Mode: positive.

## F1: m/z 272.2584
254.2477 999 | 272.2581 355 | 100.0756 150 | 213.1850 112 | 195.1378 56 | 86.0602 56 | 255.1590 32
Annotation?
Composition C16H34NO2+; not identified further. Confidence 1.00. RT 9.0 min.
Peaks:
- 272.2581 precursor
- 254.2477 C16H32NO+
- 213.1850 C13H25O2+
- 100.0756 C5H10NO+
- 86.0602 C4H8NO+

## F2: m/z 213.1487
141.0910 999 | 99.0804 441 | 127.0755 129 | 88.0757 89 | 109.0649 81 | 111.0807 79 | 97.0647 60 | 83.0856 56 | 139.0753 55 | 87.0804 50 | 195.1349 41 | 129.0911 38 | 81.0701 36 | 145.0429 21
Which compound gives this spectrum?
Composition C12H21O3+; not identified further. Confidence 1.00. RT 8.6 min.
Peaks:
- 141.0910 C8H13O2+
- 139.0753 C8H11O2+
- 127.0755 C7H11O2+
- 111.0807 C7H11O+
- 109.0649 C7H9O+
- 99.0804 C6H11O+
- 97.0647 C6H9O+
- 87.0804 C5H11O+
- 83.0856 C6H11+

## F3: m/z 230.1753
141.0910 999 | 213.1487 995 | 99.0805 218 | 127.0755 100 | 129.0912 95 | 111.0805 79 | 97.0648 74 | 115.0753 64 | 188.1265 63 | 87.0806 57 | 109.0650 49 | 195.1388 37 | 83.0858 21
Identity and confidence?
Ion C12H24NO3+, likely [M+NH4]+ of C12H20O3; structure open. Confidence 0.94. RT 8.6 min.
Peaks:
- 213.1487 C12H21O3+
- 141.0910 C8H13O2+
- 129.0912 C7H13O2+
- 127.0755 C7H11O2+
- 115.0753 C6H11O2+
- 111.0805 C7H11O+
- 109.0650 C7H9O+
- 99.0805 C6H11O+
- 97.0648 C6H9O+
- 87.0806 C5H11O+

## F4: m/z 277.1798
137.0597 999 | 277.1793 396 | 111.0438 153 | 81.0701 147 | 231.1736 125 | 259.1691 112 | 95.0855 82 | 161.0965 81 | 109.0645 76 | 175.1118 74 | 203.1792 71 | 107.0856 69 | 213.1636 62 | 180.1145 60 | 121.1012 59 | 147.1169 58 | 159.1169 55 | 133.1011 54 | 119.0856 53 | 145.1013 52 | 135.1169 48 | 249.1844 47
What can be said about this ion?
Composition C17H25O3+; not identified further. Confidence 1.00. RT 8.9 min.
Peaks:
- 277.1793 precursor
- 259.1691 C17H23O2+
- 249.1844 C16H25O2+
- 231.1736 C16H23O+
- 213.1636 C16H21+
- 203.1792 C15H23+
- 175.1118 C12H15O+
- 161.0965 C11H13O+
- 159.1169 C12H15+
- 147.1169 C11H15+
- 145.1013 C11H13+
- 137.0597 C8H9O2+
- 135.1169 C10H15+
- 119.0856 C9H11+
- 111.0438 C6H7O2+
- 109.0645 C7H9O+
- 107.0856 C8H11+
- 95.0855 C7H11+
- 81.0701 C6H9+

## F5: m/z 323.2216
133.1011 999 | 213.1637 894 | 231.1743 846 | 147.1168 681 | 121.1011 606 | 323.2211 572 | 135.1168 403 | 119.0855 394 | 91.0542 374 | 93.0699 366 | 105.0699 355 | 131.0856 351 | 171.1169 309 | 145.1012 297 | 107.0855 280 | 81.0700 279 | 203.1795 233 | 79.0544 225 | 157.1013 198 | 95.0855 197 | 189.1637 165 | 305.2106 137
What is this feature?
Composition C19H31O4+; not identified further. Confidence 1.00. RT 9.2 min.
Peaks:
- 323.2211 precursor
- 305.2106 C19H29O3+
- 231.1743 C16H23O+
- 213.1637 C16H21+
- 203.1795 C15H23+
- 189.1637 C14H21+
- 171.1169 C13H15+
- 157.1013 C12H13+
- 147.1168 C11H15+
- 145.1012 C11H13+
- 135.1168 C10H15+
- 131.0856 C10H11+
- 119.0855 C9H11+
- 107.0855 C8H11+
- 105.0699 C8H9+
- 95.0855 C7H11+
- 93.0699 C7H9+
- 91.0542 C7H7+
- 81.0700 C6H9+
- 79.0544 C6H7+

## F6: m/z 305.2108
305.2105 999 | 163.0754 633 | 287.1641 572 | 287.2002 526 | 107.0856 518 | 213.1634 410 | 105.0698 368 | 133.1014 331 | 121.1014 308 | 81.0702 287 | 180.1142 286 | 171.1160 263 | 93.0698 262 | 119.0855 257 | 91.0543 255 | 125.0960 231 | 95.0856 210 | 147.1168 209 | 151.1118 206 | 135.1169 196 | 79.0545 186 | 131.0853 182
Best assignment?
Composition C19H29O3+; not identified further. Confidence 0.99. RT 9.2 min.
Peaks:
- 305.2105 precursor
- 287.2002 C19H27O2+
- 213.1634 C16H21+
- 180.1142 C11H16O2+•
- 171.1160 C13H15+
- 163.0754 C10H11O2+
- 151.1118 C10H15O+
- 147.1168 C11H15+
- 135.1169 C10H15+
- 131.0853 C10H11+
- 125.0960 C8H13O+
- 119.0855 C9H11+
- 107.0856 C8H11+
- 105.0698 C8H9+
- 95.0856 C7H11+
- 93.0698 C7H9+
- 91.0543 C7H7+
- 81.0702 C6H9+
- 79.0545 C6H7+

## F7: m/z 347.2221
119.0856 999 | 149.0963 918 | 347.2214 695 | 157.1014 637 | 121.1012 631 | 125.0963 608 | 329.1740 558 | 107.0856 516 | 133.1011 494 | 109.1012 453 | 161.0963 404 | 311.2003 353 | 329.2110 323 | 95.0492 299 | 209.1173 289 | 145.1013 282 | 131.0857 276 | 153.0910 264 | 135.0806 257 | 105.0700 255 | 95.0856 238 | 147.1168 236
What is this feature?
Composition C21H31O4+; not identified further. Confidence 0.99. RT 8.6 min.
Peaks:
- 347.2214 precursor
- 329.2110 C21H29O3+
- 311.2003 C21H27O2+
- 209.1173 C12H17O3+
- 161.0963 C11H13O+
- 157.1014 C12H13+
- 153.0910 C9H13O2+
- 149.0963 C10H13O+
- 147.1168 C11H15+
- 145.1013 C11H13+
- 135.0806 C9H11O+
- 131.0857 C10H11+
- 125.0963 C8H13O+
- 119.0856 C9H11+
- 109.1012 C8H13+
- 107.0856 C8H11+
- 105.0700 C8H9+
- 95.0856 C7H11+
- 95.0492 C6H7O+
Structure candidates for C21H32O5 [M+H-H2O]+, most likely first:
- Pteridic acid A, CCC1C=CC2(OC1C)OC(C(C)C=CC=CC(=O)O)C(C)C(O)C2C: 6%
- Mycinamicin IV aglycone, CCC1OC(=O)C=CC(C)C(O)C(C)CC(C)C(=O)C=CC=CC1CO: 4%
- not listed: 90%

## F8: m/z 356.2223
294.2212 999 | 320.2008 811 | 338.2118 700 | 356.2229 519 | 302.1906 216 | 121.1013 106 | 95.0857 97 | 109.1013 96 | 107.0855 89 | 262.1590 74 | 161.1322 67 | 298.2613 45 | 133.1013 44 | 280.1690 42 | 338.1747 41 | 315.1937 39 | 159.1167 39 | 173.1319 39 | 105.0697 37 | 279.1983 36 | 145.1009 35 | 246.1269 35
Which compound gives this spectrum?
Composition C22H30NO3+; not identified further. Confidence 1.00. RT 9.1 min.
Peaks:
- 356.2229 precursor
- 338.2118 C22H28NO2+
- 320.2008 C22H26NO+
- 302.1906 C22H24N+
- 294.2212 C21H28N+
- 280.1690 C19H22NO+
- 262.1590 C19H20N+
- 161.1322 C12H17+
- 109.1013 C8H13+
- 107.0855 C8H11+
- 95.0857 C7H11+

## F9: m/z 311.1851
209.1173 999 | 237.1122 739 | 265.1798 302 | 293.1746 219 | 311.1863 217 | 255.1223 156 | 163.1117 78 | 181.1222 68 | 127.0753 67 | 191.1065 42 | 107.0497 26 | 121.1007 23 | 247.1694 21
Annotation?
Composition C17H27O5+; not identified further. Confidence 0.94. RT 8.5 min.
Peaks:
- 311.1863 precursor
- 293.1746 C17H25O4+
- 265.1798 C16H25O3+
- 255.1223 C13H19O5+
- 237.1122 C13H17O4+
- 209.1173 C12H17O3+
- 191.1065 C12H15O2+
- 181.1222 C11H17O2+
- 163.1117 C11H15O+
- 127.0753 C7H11O2+

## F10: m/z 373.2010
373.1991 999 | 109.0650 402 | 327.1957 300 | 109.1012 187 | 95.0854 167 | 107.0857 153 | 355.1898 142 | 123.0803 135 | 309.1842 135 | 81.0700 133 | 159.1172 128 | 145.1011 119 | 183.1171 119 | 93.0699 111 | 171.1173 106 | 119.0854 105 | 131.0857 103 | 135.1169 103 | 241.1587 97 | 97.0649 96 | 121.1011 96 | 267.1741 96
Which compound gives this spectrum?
Composition C22H29O5+; not identified further. Confidence 1.00. RT 9.2 min.
Peaks:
- 373.1991 precursor
- 355.1898 C22H27O4+
- 327.1957 C21H27O3+
- 309.1842 C21H25O2+
- 267.1741 C19H23O+
- 241.1587 C17H21O+
- 183.1171 C14H15+
- 171.1173 C13H15+
- 159.1172 C12H15+
- 145.1011 C11H13+
- 135.1169 C10H15+
- 131.0857 C10H11+
- 123.0803 C8H11O+
- 119.0854 C9H11+
- 109.1012 C8H13+
- 109.0650 C7H9O+
- 107.0857 C8H11+
- 97.0649 C6H9O+
- 95.0854 C7H11+
- 93.0699 C7H9+
- 81.0700 C6H9+

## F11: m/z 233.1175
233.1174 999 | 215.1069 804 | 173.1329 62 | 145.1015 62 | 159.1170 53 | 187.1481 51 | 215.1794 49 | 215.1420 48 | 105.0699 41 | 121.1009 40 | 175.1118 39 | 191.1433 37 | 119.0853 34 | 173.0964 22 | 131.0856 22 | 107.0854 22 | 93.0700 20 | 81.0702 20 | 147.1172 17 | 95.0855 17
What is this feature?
Composition C14H17O3+; not identified further. Confidence 1.00. RT 8.7 min.
Peaks:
- 233.1174 precursor
- 215.1069 C14H15O2+
- 175.1118 C12H15O+
- 159.1170 C12H15+
- 145.1015 C11H13+
- 119.0853 C9H11+
- 105.0699 C8H9+

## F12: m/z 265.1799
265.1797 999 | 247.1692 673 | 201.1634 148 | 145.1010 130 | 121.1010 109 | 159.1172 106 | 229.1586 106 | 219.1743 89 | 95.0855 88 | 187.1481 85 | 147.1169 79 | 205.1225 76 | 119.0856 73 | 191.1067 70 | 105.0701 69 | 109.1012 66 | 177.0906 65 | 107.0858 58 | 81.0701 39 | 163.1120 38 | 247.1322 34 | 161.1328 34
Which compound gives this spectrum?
Ion C16H25O3+, likely [M+H]+ of C16H24O3; structure open. Confidence 0.86. RT 9.0 min.
Peaks:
- 265.1797 precursor
- 247.1692 C16H23O2+
- 229.1586 C16H21O+
- 219.1743 C15H23O+
- 205.1225 C13H17O2+
- 201.1634 C15H21+
- 191.1067 C12H15O2+
- 187.1481 C14H19+
- 177.0906 C11H13O2+
- 163.1120 C11H15O+
- 161.1328 C12H17+
- 159.1172 C12H15+
- 147.1169 C11H15+
- 145.1010 C11H13+
- 119.0856 C9H11+
- 109.1012 C8H13+
- 107.0858 C8H11+
- 105.0701 C8H9+
- 95.0855 C7H11+
- 81.0701 C6H9+

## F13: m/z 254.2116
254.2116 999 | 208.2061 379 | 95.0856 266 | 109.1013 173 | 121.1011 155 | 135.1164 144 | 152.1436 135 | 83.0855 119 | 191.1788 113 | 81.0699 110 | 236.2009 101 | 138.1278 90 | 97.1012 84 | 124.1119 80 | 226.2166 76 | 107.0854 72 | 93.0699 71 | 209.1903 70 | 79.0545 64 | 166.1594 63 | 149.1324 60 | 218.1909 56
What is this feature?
Composition C15H28NO2+; not identified further. Confidence 0.99. RT 8.8 min.
Peaks:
- 254.2116 precursor
- 236.2009 C15H26NO+
- 226.2166 C14H28NO+
- 218.1909 C15H24N+
- 209.1903 C14H25O+
- 208.2061 C14H26N+
- 191.1788 C14H23+
- 166.1594 C11H20N+
- 152.1436 C10H18N+
- 149.1324 C11H17+
- 138.1278 C9H16N+
- 135.1164 C10H15+
- 124.1119 C8H14N+
- 109.1013 C8H13+
- 107.0854 C8H11+
- 97.1012 C7H13+
- 95.0856 C7H11+
- 93.0699 C7H9+
- 83.0855 C6H11+
- 81.0699 C6H9+
- 79.0545 C6H7+

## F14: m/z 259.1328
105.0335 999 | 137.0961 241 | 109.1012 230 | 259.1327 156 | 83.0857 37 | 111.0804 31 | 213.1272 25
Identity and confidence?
Composition C16H19O3+; not identified further. Confidence 1.00. RT 9.1 min.
Peaks:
- 259.1327 precursor
- 137.0961 C9H13O+
- 109.1012 C8H13+
- 105.0335 C7H5O+

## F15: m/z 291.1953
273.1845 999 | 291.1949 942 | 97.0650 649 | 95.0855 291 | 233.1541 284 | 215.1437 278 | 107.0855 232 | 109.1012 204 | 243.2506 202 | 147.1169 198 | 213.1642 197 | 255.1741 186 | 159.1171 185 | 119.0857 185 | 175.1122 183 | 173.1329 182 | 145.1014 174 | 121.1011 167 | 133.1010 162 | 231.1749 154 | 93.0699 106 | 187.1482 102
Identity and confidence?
Composition C18H27O3+; not identified further. Confidence 1.00. RT 8.9 min.
Peaks:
- 291.1949 precursor
- 273.1845 C18H25O2+
- 255.1741 C18H23O+
- 233.1541 C15H21O2+
- 231.1749 C16H23O+
- 215.1437 C15H19O+
- 213.1642 C16H21+
- 187.1482 C14H19+
- 175.1122 C12H15O+
- 173.1329 C13H17+
- 159.1171 C12H15+
- 147.1169 C11H15+
- 145.1014 C11H13+
- 119.0857 C9H11+
- 109.1012 C8H13+
- 107.0855 C8H11+
- 97.0650 C6H9O+
- 95.0855 C7H11+
- 93.0699 C7H9+

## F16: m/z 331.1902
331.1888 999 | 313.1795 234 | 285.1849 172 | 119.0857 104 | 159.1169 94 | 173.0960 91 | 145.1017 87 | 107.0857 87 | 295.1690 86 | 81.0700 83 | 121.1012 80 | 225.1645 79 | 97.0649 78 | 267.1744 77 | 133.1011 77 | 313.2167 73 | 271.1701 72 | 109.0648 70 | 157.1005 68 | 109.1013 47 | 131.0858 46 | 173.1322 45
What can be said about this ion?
Composition C20H27O4+; not identified further. Confidence 0.99. RT 8.6 min.
Peaks:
- 331.1888 precursor
- 313.1795 C20H25O3+
- 295.1690 C20H23O2+
- 285.1849 C19H25O2+
- 271.1701 C18H23O2+
- 267.1744 C19H23O+
- 225.1645 C17H21+
- 173.1322 C13H17+
- 173.0960 C12H13O+
- 159.1169 C12H15+
- 157.1005 C12H13+
- 145.1017 C11H13+
- 131.0858 C10H11+
- 119.0857 C9H11+
- 109.1013 C8H13+
- 109.0648 C7H9O+
- 107.0857 C8H11+
- 97.0649 C6H9O+
- 81.0700 C6H9+

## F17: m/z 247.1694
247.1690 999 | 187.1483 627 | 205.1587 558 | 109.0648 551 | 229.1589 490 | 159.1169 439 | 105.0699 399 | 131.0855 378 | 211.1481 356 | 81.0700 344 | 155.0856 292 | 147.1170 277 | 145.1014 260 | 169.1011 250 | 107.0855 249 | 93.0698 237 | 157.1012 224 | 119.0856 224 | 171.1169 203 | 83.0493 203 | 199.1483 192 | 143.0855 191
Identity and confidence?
Composition C16H23O2+; not identified further. Confidence 1.00. RT 8.6 min.
Peaks:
- 247.1690 precursor
- 229.1589 C16H21O+
- 211.1481 C16H19+
- 205.1587 C14H21O+
- 199.1483 C15H19+
- 187.1483 C14H19+
- 171.1169 C13H15+
- 169.1011 C13H13+
- 159.1169 C12H15+
- 157.1012 C12H13+
- 147.1170 C11H15+
- 145.1014 C11H13+
- 143.0855 C11H11+
- 131.0855 C10H11+
- 119.0856 C9H11+
- 109.0648 C7H9O+
- 107.0855 C8H11+
- 105.0699 C8H9+
- 93.0698 C7H9+
- 83.0493 C5H7O+
- 81.0700 C6H9+

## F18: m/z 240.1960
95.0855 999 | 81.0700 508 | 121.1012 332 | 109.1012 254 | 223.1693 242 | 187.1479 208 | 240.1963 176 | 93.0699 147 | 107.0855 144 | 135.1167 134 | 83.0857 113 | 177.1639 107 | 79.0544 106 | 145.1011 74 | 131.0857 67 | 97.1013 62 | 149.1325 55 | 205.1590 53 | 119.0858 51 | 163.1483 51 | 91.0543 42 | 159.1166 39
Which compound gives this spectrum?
Composition C14H26NO2+; not identified further. Confidence 0.99. RT 8.5 min.
Peaks:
- 240.1963 precursor
- 223.1693 C14H23O2+
- 205.1590 C14H21O+
- 187.1479 C14H19+
- 177.1639 C13H21+
- 163.1483 C12H19+
- 149.1325 C11H17+
- 145.1011 C11H13+
- 135.1167 C10H15+
- 131.0857 C10H11+
- 119.0858 C9H11+
- 109.1012 C8H13+
- 107.0855 C8H11+
- 97.1013 C7H13+
- 95.0855 C7H11+
- 93.0699 C7H9+
- 91.0543 C7H7+
- 83.0857 C6H11+
- 81.0700 C6H9+
- 79.0544 C6H7+

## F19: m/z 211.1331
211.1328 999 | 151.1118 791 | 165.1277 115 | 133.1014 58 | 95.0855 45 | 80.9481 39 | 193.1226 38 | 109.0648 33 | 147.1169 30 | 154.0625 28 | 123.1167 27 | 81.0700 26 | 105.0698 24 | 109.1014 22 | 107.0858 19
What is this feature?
Composition C12H19O3+; not identified further. Confidence 1.00. RT 8.8 min.
Peaks:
- 211.1328 precursor
- 193.1226 C12H17O2+
- 165.1277 C11H17O+
- 151.1118 C10H15O+
- 109.0648 C7H9O+
- 95.0855 C7H11+

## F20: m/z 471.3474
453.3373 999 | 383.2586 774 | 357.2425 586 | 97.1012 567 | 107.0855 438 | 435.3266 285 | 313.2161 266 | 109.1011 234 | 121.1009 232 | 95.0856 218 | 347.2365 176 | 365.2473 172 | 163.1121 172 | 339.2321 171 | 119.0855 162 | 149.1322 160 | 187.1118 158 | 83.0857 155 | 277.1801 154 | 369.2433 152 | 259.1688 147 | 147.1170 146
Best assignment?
Composition C30H47O4+; not identified further. Confidence 1.00. RT 8.5 min.
Peaks:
- 453.3373 C30H45O3+
- 435.3266 C30H43O2+
- 383.2586 C25H35O3+
- 369.2433 C24H33O3+
- 357.2425 C23H33O3+
- 339.2321 C23H31O2+
- 313.2161 C21H29O2+
- 277.1801 C17H25O3+
- 259.1688 C17H23O2+
- 187.1118 C13H15O+
- 163.1121 C11H15O+
- 149.1322 C11H17+
- 147.1170 C11H15+
- 119.0855 C9H11+
- 109.1011 C8H13+
- 107.0855 C8H11+
- 97.1012 C7H13+
- 95.0856 C7H11+
- 83.0857 C6H11+

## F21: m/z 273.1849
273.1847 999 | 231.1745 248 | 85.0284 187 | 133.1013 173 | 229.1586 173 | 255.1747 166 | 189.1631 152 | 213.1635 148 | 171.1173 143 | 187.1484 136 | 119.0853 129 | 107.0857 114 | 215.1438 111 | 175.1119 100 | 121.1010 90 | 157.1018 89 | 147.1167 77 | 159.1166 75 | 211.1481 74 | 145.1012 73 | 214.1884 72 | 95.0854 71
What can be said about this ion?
Composition C18H25O2+; not identified further. Confidence 1.00. RT 9.1 min.
Peaks:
- 273.1847 precursor
- 255.1747 C18H23O+
- 231.1745 C16H23O+
- 229.1586 C16H21O+
- 215.1438 C15H19O+
- 213.1635 C16H21+
- 211.1481 C16H19+
- 189.1631 C14H21+
- 187.1484 C14H19+
- 175.1119 C12H15O+
- 171.1173 C13H15+
- 159.1166 C12H15+
- 157.1018 C12H13+
- 147.1167 C11H15+
- 145.1012 C11H13+
- 119.0853 C9H11+
- 107.0857 C8H11+
- 95.0854 C7H11+
- 85.0284 C4H5O2+

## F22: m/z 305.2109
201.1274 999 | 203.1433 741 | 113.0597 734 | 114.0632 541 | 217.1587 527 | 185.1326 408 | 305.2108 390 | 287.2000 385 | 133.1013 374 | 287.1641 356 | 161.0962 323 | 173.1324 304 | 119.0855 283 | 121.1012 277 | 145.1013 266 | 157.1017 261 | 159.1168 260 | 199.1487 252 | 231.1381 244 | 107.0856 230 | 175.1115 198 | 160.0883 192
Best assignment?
Composition C19H29O3+; not identified further. Confidence 1.00. RT 8.6 min.
Peaks:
- 305.2108 precursor
- 287.2000 C19H27O2+
- 231.1381 C15H19O2+
- 217.1587 C15H21O+
- 203.1433 C14H19O+
- 201.1274 C14H17O+
- 199.1487 C15H19+
- 185.1326 C14H17+
- 175.1115 C12H15O+
- 173.1324 C13H17+
- 161.0962 C11H13O+
- 160.0883 C11H12O+•
- 159.1168 C12H15+
- 157.1017 C12H13+
- 145.1013 C11H13+
- 119.0855 C9H11+
- 113.0597 C6H9O2+
- 107.0856 C8H11+

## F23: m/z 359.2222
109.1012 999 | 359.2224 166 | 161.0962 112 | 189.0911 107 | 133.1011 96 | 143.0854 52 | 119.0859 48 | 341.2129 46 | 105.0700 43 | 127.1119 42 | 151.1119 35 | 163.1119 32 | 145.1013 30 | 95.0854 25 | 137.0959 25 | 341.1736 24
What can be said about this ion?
Composition C22H31O4+; not identified further. Confidence 1.00. RT 8.8 min.
Peaks:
- 359.2224 precursor
- 189.0911 C12H13O2+
- 161.0962 C11H13O+
- 143.0854 C11H11+
- 127.1119 C8H15O+
- 119.0859 C9H11+
- 109.1012 C8H13+
- 105.0700 C8H9+

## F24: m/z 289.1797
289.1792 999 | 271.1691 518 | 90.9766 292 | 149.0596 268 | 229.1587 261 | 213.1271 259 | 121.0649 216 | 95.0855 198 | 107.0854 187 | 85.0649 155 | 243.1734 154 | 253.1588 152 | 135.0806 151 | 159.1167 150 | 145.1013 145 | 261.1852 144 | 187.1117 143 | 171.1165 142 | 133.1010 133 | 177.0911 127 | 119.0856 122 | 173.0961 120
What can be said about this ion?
Composition C18H25O3+; not identified further. Confidence 1.00. RT 9.1 min.
Peaks:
- 289.1792 precursor
- 271.1691 C18H23O2+
- 261.1852 C17H25O2+
- 253.1588 C18H21O+
- 229.1587 C16H21O+
- 213.1271 C15H17O+
- 187.1117 C13H15O+
- 177.0911 C11H13O2+
- 173.0961 C12H13O+
- 171.1165 C13H15+
- 159.1167 C12H15+
- 149.0596 C9H9O2+
- 145.1013 C11H13+
- 135.0806 C9H11O+
- 121.0649 C8H9O+
- 119.0856 C9H11+
- 107.0854 C8H11+
- 95.0855 C7H11+
- 85.0649 C5H9O+

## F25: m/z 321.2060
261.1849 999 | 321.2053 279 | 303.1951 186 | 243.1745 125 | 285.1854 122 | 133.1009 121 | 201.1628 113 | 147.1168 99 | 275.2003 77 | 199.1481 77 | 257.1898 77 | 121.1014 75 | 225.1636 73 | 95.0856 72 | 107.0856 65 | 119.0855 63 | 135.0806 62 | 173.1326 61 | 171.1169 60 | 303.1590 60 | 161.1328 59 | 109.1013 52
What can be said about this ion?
Composition C19H29O4+; not identified further. Confidence 1.00. RT 9.0 min.
Peaks:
- 321.2053 precursor
- 303.1951 C19H27O3+
- 285.1854 C19H25O2+
- 275.2003 C18H27O2+
- 261.1849 C17H25O2+
- 257.1898 C18H25O+
- 243.1745 C17H23O+
- 225.1636 C17H21+
- 199.1481 C15H19+
- 173.1326 C13H17+
- 171.1169 C13H15+
- 161.1328 C12H17+
- 147.1168 C11H15+
- 135.0806 C9H11O+
- 119.0855 C9H11+
- 109.1013 C8H13+
- 107.0856 C8H11+
- 95.0856 C7H11+

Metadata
Source given for the study: environmental samples
Mass spectrometer: Q Exactive
Extract: solid phase extraction (PPL), methanol
Material: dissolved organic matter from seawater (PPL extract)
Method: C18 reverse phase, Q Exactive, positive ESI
Data set: Lab ETNP 2017 and 2018
